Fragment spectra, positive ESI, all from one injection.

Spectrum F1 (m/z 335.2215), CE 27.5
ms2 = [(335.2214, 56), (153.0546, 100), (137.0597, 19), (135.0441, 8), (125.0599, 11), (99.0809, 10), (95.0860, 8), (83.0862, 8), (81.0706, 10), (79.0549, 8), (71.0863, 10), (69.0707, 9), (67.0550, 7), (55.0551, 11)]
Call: Peaks explained: 153.0546 C8H9O3+, 137.0597 C8H9O2+, 125.0599 C7H9O2+, 55.0551 C4H7+. Composition C20H31O4+; not identified further.

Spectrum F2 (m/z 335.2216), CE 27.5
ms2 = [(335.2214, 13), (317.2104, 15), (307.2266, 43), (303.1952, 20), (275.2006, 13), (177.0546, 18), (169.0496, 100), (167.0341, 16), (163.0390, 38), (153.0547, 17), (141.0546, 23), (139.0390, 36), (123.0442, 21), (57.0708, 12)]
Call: Fragment formulas: 307.2266 C19H31O3+, 169.0496 C8H9O4+, 163.0390 C9H7O3+, 139.0390 C7H7O3+. Composition C20H31O4+; not identified further.

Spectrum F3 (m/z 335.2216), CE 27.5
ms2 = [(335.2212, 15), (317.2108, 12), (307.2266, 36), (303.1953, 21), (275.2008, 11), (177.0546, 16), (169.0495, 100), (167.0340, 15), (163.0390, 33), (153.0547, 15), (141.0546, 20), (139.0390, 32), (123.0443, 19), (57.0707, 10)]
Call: Composition C20H31O4+; not identified further.

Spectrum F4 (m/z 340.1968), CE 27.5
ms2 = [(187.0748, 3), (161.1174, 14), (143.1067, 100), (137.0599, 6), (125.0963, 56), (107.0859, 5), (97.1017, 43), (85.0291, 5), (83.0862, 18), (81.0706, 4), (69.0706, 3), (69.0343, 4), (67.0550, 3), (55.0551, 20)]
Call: Fragment formulas: 143.1067 C8H15O2+, 125.0963 C8H13O+, 97.1017 C7H13+, 55.0551 C4H7+. C14H30NO8+; most likely C14H26O8 as [M+NH4]+. No structure assigned. Class: Fatty Acyls.

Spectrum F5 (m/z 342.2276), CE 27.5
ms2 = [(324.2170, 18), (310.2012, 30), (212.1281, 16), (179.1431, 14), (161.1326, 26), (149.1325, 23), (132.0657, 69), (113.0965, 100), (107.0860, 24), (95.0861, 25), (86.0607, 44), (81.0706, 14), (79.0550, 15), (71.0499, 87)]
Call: C18H32NO5+; most likely C18H31NO5 as [M+H]+. No structure assigned.

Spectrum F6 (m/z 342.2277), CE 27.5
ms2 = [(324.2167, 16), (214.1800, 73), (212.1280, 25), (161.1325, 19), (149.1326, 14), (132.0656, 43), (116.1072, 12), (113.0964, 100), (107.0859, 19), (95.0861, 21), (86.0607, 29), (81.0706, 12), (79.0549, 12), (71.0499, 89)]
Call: C18H32NO5+; most likely C18H31NO5 as [M+H]+. No structure assigned.

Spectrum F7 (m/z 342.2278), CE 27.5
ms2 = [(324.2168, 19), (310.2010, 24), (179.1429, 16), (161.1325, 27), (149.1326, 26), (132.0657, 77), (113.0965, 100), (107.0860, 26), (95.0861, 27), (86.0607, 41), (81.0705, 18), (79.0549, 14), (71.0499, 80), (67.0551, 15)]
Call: C18H32NO5+; most likely C18H31NO5 as [M+H]+. No structure assigned.

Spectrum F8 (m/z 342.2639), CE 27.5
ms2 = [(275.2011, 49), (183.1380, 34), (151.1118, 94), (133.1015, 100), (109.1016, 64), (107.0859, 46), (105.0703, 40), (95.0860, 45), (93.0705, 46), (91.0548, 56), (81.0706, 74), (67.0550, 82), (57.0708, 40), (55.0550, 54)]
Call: Assigned ions: 151.1118 C10H15O+, 133.1015 C10H13+. C19H36NO4+; most likely C19H32O4 as [M+NH4]+. No structure assigned.

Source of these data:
Source given for the study: Ardisia japonica
Instrument: Q Exactive
Project: Reference metabolome of Ardisia japonica, several tissues, redundant spectra removed
